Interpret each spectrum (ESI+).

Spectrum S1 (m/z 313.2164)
105.0340 (70)[C7H5O+] 115.0759 (27)[C6H11O2+] 147.1170 (95)[C11H15+] 169.1013 (71)[C13H13+] 171.1171 (32)[C13H15+] 173.1326 (32)[C13H17+] 197.1327 (26)[C15H17+] 211.1483 (94)[C16H19+] 225.1639 (75)[C17H21+ (loss of C4H8O2)] 267.2108 (100)[C20H27+ (loss of CH2O2)]
The ion is C21H29O2+. (p = 1.00). tR 569 s.

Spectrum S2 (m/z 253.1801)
57.0706 (37)[C4H9+] 95.0497 (7)[C6H7O+] 97.0289 (18)[C5H5O2+] 105.0340 (20)[C7H5O+] 123.0444 (14)[C7H7O2+] 141.0548 (70)[C7H9O3+] 151.1124 (7)[C10H15O+] 179.1067 (31)[C11H15O2+ (loss of C4H10O)] 197.1174 (100)[C11H17O3+ (loss of C4H8)] 218.0050 (5)
Ion C15H25O3+, likely [M+H]+ of C15H24O3; structure open. (p = 0.95). tR 570 s.
Possible structures for C15H24O3 [M+H]+ (probability): 5,7-ditert-butyl-8-oxabicyclo[3.2.1]octane-3,6-dione, CC(C)(C)C1C(=O)C2(C(C)(C)C)CC(=O)CC1O2: 9% | CC(C)(C)CC(=O)C=CC=CC(=O)OC(C)(C)C (in silico): 4% | none of these: 87%

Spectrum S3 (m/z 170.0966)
88.9687 (1) 92.0500 (13)[C6H6N+ (loss of C6H6)] 93.0578 (11)[C6H7N+•] 128.9510 (4) 146.9614 (3) 153.0704 (1)[C12H9+ (loss of NH3)] 170.0966 (100)[C12H12N+ precursor]
The ion is C12H12N+. (p = 1.00). tR 571 s.

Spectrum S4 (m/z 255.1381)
91.0548 (19)[C7H7+] 105.0339 (100)[C7H5O+] 115.0546 (21)[C9H7+] 131.0858 (10)[C10H11+] 159.0805 (19)[C11H11O+ (loss of C6H8O)] 194.1091 (19)[C15H14+•] 209.1327 (34)[C16H17+ (loss of CH2O2)] 222.1041 (37)[C16H14O+•] 237.1279 (23)[C17H17O+ (loss of H2O)] 255.1381 (21)[C17H19O2+ precursor]
The ion is C17H19O2+. (p = 1.00). tR 571 s.

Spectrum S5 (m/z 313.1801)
147.1173 (15)[C11H15+] 157.1013 (14)[C12H13+] 169.1015 (17)[C13H13+] 171.1175 (14)[C13H15+] 211.1120 (23)[C15H15O+] 211.1482 (26)[C16H19+] 267.1754 (27)[C19H23O+ (loss of CH2O2)] 267.2099 (15) 295.1696 (14)[C20H23O2+ (loss of H2O)] 313.1802 (100)[C20H25O3+ precursor]
The ion is C20H25O3+. (p = 1.00). tR 572 s.

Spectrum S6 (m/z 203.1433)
69.0706 (26)[C5H9+] 95.0496 (15)[C6H7O+] 119.0860 (27)[C9H11+ (loss of C5H8O)] 143.0857 (15)[C11H11+ (loss of C3H8O)] 145.1013 (16)[C11H13+ (loss of C3H6O)] 157.1015 (30)[C12H13+ (loss of C2H6O)] 159.1169 (27)[C12H15+ (loss of C2H4O)] 170.1092 (26)[C13H14+•] 185.1328 (42)[C14H17+ (loss of H2O)] 203.1432 (100)[C14H19O+ precursor]
The ion is C14H19O+. (p = 1.00). tR 578 s.

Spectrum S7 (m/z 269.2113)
57.0706 (99)[C4H9+] 67.0550 (37)[C5H7+] 71.0862 (70)[C5H11+] 81.0705 (44)[C6H9+] 85.1018 (69)[C6H13+] 95.0860 (100)[C7H11+] 109.1016 (36)[C8H13+] 169.1588 (54)[C11H21O+] 209.1904 (71)[C14H25O+ (loss of C2H4O2)] 269.2127 (63)[C16H29O3+ precursor]
The ion is C16H29O3+. (p = 1.00). tR 581 s.

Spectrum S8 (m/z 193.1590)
81.0706 (36)[C6H9+] 83.0862 (45)[C6H11+] 95.0861 (77)[C7H11+ (loss of C6H10O)] 107.0860 (60)[C8H11+ (loss of C5H10O)] 109.1016 (45)[C8H13+ (loss of C5H8O)] 119.0860 (37)[C9H11+ (loss of C4H10O)] 135.1171 (100)[C10H15+ (loss of C3H6O)] 137.0963 (44)[C9H13O+ (loss of C4H8)] 175.1485 (46)[C13H19+ (loss of H2O)] 193.1587 (69)[C13H21O+ precursor]
The ion is C13H21O+. (p = 1.00). tR 586 s.

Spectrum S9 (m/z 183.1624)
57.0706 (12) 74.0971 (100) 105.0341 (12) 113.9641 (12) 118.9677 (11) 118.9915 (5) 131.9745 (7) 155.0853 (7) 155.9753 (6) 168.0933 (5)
Unassigned. tR 587 s.

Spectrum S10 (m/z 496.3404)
57.0708 (9)[C4H9+] 60.0816 (8)[C3H10N+] 74.0971 (41)[C4H12N+] 86.0970 (21)[C5H12N+] 104.1074 (71)[C5H14NO+] 125.0003 (8)[C2H6O4P+] 184.0735 (100)[C5H15NO4P+] 220.2797 (4) 496.3386 (4)[C24H51NO7P+ precursor]
Fragments are those of a lysophosphatidylcholine. Mass fits LPC 16:0, C24H50NO7P, as [M+H]+. tR 587 s.

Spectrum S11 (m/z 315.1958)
145.0650 (4)[C10H9O+] 147.0805 (5)[C10H11O+] 171.0806 (5)[C12H11O+] 187.1119 (100)[C13H15O+] 199.1120 (11)[C14H15O+] 213.1275 (8)[C15H17O+] 227.1432 (7)[C16H19O+ (loss of C4H8O2)] 269.1901 (7)[C19H25O+ (loss of CH2O2)] 315.1956 (31)[C20H27O3+ precursor]
C20H26O3, seen as [M+H]+. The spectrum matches 1,4a-dimethyl-9-oxo-7-propan-2-yl-3,4,10,10a-tetrahydro-2H-phenanthrene-1-carboxylic acid, CC(C)c1ccc2c(c1)C(=O)CC1C(C)(C(=O)O)CCCC21C (MSI level 2). (Lipids and lipid-like molecules / Prenol lipids). tR 588 s.

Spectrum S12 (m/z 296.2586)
57.0706 (100)[C4H9+] 67.0549 (22)[C5H7+] 81.0705 (29)[C6H9+] 95.0862 (20)[C7H11+] 109.1017 (27)[C8H13+] 127.1120 (71)[C8H15O+] 135.1170 (17)[C10H15+] 153.1275 (11)[C10H17O+] 169.1225 (29)[C10H17O2+] 279.2319 (22)[C18H31O2+ (loss of NH3)]
The ion is C18H34NO2+. (p = 0.99). tR 592 s.

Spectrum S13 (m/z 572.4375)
57.0706 (29)[C4H9+] 71.0862 (32)[C5H11+] 73.0654 (7)[C4H9O+] 74.0970 (30) 85.1017 (22)[C6H13+] 87.0446 (9)[C4H7O2+] 89.0603 (100)[C4H9O2+] 117.0913 (5)[C6H13O2+] 133.0861 (40)[C6H13O3+] 177.1124 (9)[C8H17O4+]
The ion is C28H62NO10+. Likely class: Organooxygen compounds. (p = 1.00). tR 593 s.

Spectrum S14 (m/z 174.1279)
118.0655 (14)[C8H8N+ (loss of C4H8)] 132.0810 (24)[C9H10N+ (loss of C3H6)] 133.9304 (6) 134.0967 (6)[C9H12N+ (loss of C3H4)] 145.0889 (4)[C10H11N+•] 146.0965 (38)[C10H12N+ (loss of C2H4)] 151.9408 (11) 158.0964 (3)[C11H12N+ (loss of CH4)] 159.1043 (6)[C11H13N+•] 174.1279 (100)[C12H16N+ precursor]
The ion is C12H16N+. (p = 1.00). tR 593 s.

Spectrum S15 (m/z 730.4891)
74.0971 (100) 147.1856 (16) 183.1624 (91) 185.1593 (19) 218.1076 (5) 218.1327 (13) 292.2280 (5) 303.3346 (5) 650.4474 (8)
Not annotated. tR 596 s.

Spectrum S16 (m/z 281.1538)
175.0756 (100)[C11H11O2+] 235.1122 (6)[C17H15O+ (loss of C2H6O)] 248.1201 (5) 263.1432 (70)[C19H19O+ (loss of H2O)] 281.1538 (20)[C19H21O2+ precursor]
Ion C19H21O2+, likely [M+H]+ of C19H20O2; structure open. (p = 0.84). tR 598 s.

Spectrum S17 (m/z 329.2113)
103.0398 (8)[C4H7O3+] 107.0861 (10)[C8H11+] 121.0652 (9)[C8H9O+] 161.0967 (9)[C11H13O+] 201.1276 (100)[C14H17O+] 213.1280 (15)[C15H17O+] 227.1429 (19)[C16H19O+] 283.2063 (10)[C20H27O+ (loss of CH2O2)] 297.1844 (10) 329.2116 (52)[C21H29O3+ precursor]
The ion is C21H29O3+. Likely class: Prenol lipids. (p = 1.00). tR 606 s.

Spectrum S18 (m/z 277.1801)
57.0707 (24)[C4H9+] 69.0705 (6)[C5H9+] 81.0704 (6)[C6H9+] 93.0702 (6)[C7H9+] 95.0860 (7)[C7H11+] 107.0860 (6)[C8H11+] 179.1065 (16)[C11H15O2+ (loss of C6H10O)] 235.1428 (6) 235.1694 (100)[C15H23O2+ (loss of C2H2O)] 277.1798 (60)[C17H25O3+ precursor]
The ion is C17H25O3+. (p = 1.00). tR 607 s.

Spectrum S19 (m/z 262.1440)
91.0546 (20)[C7H7+] 247.1192 (5) 248.8135 (4) 262.1441 (100)[C15H20NO3+ precursor]
The ion is C15H20NO3+. (p = 0.91). tR 607 s.

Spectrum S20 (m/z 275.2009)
57.0706 (35)[C4H9+] 145.0651 (11)[C10H9O+] 163.0755 (93)[C10H11O2+] 219.1382 (100)[C14H19O2+ (loss of C4H8)] 275.2008 (40)[C18H27O2+ precursor]
Ion C18H27O2+, likely [M+H]+ of C18H26O2; structure open. Likely class: Benzene and substituted derivatives. (p = 0.92). tR 608 s.
Possible structures for C18H26O2 [M+H]+ (probability): 4-(3,5-ditert-butyl-4-hydroxyphenyl)but-3-en-2-one, CC(=O)C=Cc1cc(C(C)(C)C)c(O)c(C(C)(C)C)c1: 20% | 3-(3,5-ditert-butyl-4-hydroxyphenyl)-2-methylprop-2-enal, CC(C=O)=Cc1cc(C(C)(C)C)c(O)c(C(C)(C)C)c1: 15% | none of these: 65%

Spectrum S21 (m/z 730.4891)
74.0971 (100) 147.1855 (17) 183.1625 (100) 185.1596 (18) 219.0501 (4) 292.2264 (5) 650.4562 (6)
No annotation. tR 612 s.

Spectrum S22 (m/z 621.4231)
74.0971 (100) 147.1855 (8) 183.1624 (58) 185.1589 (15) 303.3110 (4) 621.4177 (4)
Unknown. tR 612 s.

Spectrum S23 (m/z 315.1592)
57.0706 (20)[C4H9+] 80.9486 (17) 82.9456 (5) 109.0651 (6)[C7H9O+] 137.0598 (5)[C8H9O2+] 155.0344 (4)[C7H7O4+] 165.0549 (100)[C9H9O3+] 187.1123 (8)[C13H15O+] 199.1117 (5)[C14H15O+] 259.0966 (7)[C15H15O4+ (loss of C4H8)]
Ion C19H23O4+, likely [M+H]+ of C19H22O4; structure open. (p = 0.95). tR 615 s.

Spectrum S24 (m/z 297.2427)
57.0706 (100)[C4H9+] 67.0548 (47)[C5H7+] 71.0862 (80)[C5H11+] 81.0705 (69)[C6H9+] 85.1018 (44)[C6H13+] 95.0860 (83)[C7H11+] 109.1015 (43)[C8H13+] 121.1017 (34)[C9H13+] 237.2214 (52)[C16H29O+ (loss of C2H4O2)] 297.2425 (80)[C18H33O3+ precursor]
The ion is C18H33O3+. (p = 1.00). tR 615 s.

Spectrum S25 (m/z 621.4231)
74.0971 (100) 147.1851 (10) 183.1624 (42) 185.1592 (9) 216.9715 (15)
Unknown. tR 618 s.

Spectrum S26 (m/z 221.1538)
57.0706 (39)[C4H9+] 83.0861 (38)[C6H11+] 109.1015 (47)[C8H13+] 111.0808 (100)[C7H11O+] 121.0651 (62)[C8H9O+] 137.0963 (46)[C9H13O+ (loss of C5H8O)] 153.0910 (50)[C9H13O2+ (loss of C5H8)] 175.1482 (55)[C13H19+ (loss of CH2O2)] 193.1589 (67)[C13H21O+ (loss of CO)] 221.1535 (72)[C14H21O2+ precursor]
The ion is C14H21O2+. (p = 1.00). tR 626 s.

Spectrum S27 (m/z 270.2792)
57.0706 (14)[C4H9+] 60.0451 (3)[C2H6NO+] 71.0862 (7)[C5H11+] 88.0763 (2)[C4H10NO+] 95.0859 (2)[C7H11+] 102.0917 (8)[C5H12NO+] 158.1541 (37)[C9H20NO+] 270.2792 (100)[C17H36NO+ precursor]
Ion C17H36NO+, likely [M+H]+ of C17H35NO; structure open. (p = 0.99). tR 630 s.
Possible structures for C17H35NO [M+H]+ (probability): N-(2-ethylhexyl)-3,5,5-trimethylhexanamide, CCCCC(CC)CNC(=O)CC(C)CC(C)(C)C: 15% | CCCCCCCCNC(=O)CC(C)CC(C)(C)C (in silico): 3% | none of these: 82%

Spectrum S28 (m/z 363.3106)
57.0706 (36)[C4H9+] 71.0862 (31)[C5H11+] 85.1018 (20)[C6H13+] 89.0603 (100) 107.0707 (5)[C4H11O3+] 133.0861 (23) 195.1228 (6)[C8H19O5+]
C20H42O5, seen as [M+H]+. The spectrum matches 3,6,9,12-Tetraoxatetracosan-1-ol, CCCCCCCCCCCCOCCOCCOCCOCCO (MSI level 2). Branching and double-bond position are not determined by this spectrum. tR 631 s.

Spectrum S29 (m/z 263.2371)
67.0549 (66)[C5H7+] 81.0705 (100)[C6H9+] 93.0704 (22)[C7H9+] 95.0860 (100)[C7H11+] 109.1015 (56)[C8H13+] 121.1014 (18)[C9H13+] 123.1171 (26)[C9H15+] 133.1013 (18)[C10H13+] 245.2264 (23)[C18H29+ (loss of H2O)] 263.2368 (45)[C18H31O+ precursor]
The ion is C18H31O+. Likely class: Fatty Acyls. (p = 1.00). tR 633 s.

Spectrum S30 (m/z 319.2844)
57.0706 (47)[C4H9+] 71.0862 (35)[C5H11+] 81.0704 (5) 85.1019 (20)[C6H13+] 89.0603 (100) 95.0859 (6) 107.0705 (5)[C4H11O3+] 133.0859 (10) 151.0966 (11)[C6H15O4+]
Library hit: Triethylene Glycol Monododecyl Ether; C18H38O4; [M+H]+; CCCCCCCCCCCCOCCOCCOCCO. The spectrum does not place double bonds or branches. tR 633 s.

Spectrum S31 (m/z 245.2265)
81.0705 (31)[C6H9+] 93.0704 (25)[C7H9+] 95.0860 (35)[C7H11+] 119.0858 (30)[C9H11+] 121.1014 (29)[C9H13+] 133.1013 (45)[C10H13+] 147.1169 (39)[C11H15+ (loss of C7H14)] 161.1326 (40)[C12H17+ (loss of C6H12)] 175.1483 (27)[C13H19+ (loss of C5H10)] 245.2264 (100)[C18H29+ precursor]
The ion is C18H29+. (p = 1.00). tR 633 s.
Possible structures for C18H30O [M+H-H2O]+ (probability): octadeca-7,9,12,15-tetraen-6-ol, CCC=CCC=CCC=CC=CC(O)CCCCC: 44% | octadeca-3,6,10,12-tetraen-9-ol, CCC=CCC=CCC(O)C=CC=CCCCCC: 6% | octadeca-4,6,9,12-tetraen-3-ol, CCCCCC=CCC=CCC=CC=CC(O)CC: 4% | none of these: 46%

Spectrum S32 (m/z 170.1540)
69.0706 (100)[C5H9+] 92.0500 (75) 93.0579 (61) 97.0651 (26)[C6H9O+ (loss of C4H11N)] 100.0764 (27)[C5H10NO+ (loss of C5H10)] 111.1171 (27)[C8H15+ (loss of C2H5NO)] 114.0919 (22)[C6H12NO+ (loss of C4H8)] 135.1171 (52)[C10H15+ (loss of H2O + NH3)] 153.1277 (49)[C10H17O+ (loss of NH3)] 170.1538 (55)[C10H20NO+ precursor]
The ion is C10H20NO+. (p = 1.00). tR 634 s.

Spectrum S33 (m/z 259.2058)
57.0706 (8)[C4H9+] 83.0497 (14)[C5H7O+] 95.0861 (3)[C7H11+] 97.1016 (5)[C7H13+] 133.1013 (5)[C10H13+] 147.0806 (18)[C10H11O+] 161.0962 (29)[C11H13O+ (loss of C7H14)] 175.1483 (6)[C13H19+ (loss of C5H8O)] 203.1432 (65)[C14H19O+ (loss of C4H8)] 259.2057 (100)[C18H27O+ precursor]
The ion is C18H27O+. (p = 0.99). tR 635 s.

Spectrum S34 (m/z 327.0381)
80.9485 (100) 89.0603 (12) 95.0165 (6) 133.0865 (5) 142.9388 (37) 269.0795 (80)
Not annotated. tR 636 s.

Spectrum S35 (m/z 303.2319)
71.0135 (29)[C3H3O2+] 85.1016 (60)[C6H13+] 93.0705 (21)[C7H9+] 107.0863 (29)[C8H11+] 121.1018 (27)[C9H13+] 123.0806 (21)[C8H11O+] 133.1014 (32)[C10H13+] 177.1637 (26)[C13H21+] 217.1954 (38)[C16H25+ (loss of C4H6O2)] 303.2318 (100)[C20H31O2+ precursor]
The ion is C20H31O2+. (p = 0.99). tR 637 s.

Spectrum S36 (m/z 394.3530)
89.0603 (100) 107.0706 (8)[C4H11O3+] 133.0861 (41) 151.0970 (7)[C6H15O4+] 177.1119 (7) 195.1228 (48)[C8H19O5+]
Ion C21H48NO5+, likely [M+NH4]+ of C21H44O5; structure open. (p = 0.98). tR 640 s.
Possible structures for C21H44O5 [M+NH4]+ (probability): 2-[2-[2-(2-tridecoxyethoxy)ethoxy]ethoxy]ethanol, CCCCCCCCCCCCCOCCOCCOCCOCCO: 13% | 2-[2-[2-(2-tridecan-7-yloxyethoxy)ethoxy]ethoxy]ethanol, CCCCCCC(CCCCCC)OCCOCCOCCOCCO: 6% | CCCCCCCCCCCC(C)OCCOCCOCCOCCO (in silico): 4% | none of these: 77%

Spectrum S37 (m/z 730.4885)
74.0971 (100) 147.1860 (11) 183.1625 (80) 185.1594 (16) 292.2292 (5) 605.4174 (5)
No confident match or formula. tR 643 s.

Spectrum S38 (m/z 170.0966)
65.0394 (1)[C5H5+] 92.0501 (12)[C6H6N+ (loss of C6H6)] 93.0578 (12)[C6H7N+•] 114.1282 (3) 153.0703 (1)[C12H9+ (loss of NH3)] 155.0726 (1) 170.0966 (100)[C12H12N+ precursor]
The ion is C12H12N+. Likely class: Benzene and substituted derivatives. (p = 1.00). tR 646 s.

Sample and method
Source given for the study: environmental samples
Acquired on: Q Exactive HF
Preparation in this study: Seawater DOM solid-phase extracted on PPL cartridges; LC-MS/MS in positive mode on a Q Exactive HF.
Sample metadata: method: LC-MS/MS positive mode, Q Exactive HF; material: seawater dissolved organic matter; extract: PPL solid-phase extraction; setting: incubation experiment E3
Title: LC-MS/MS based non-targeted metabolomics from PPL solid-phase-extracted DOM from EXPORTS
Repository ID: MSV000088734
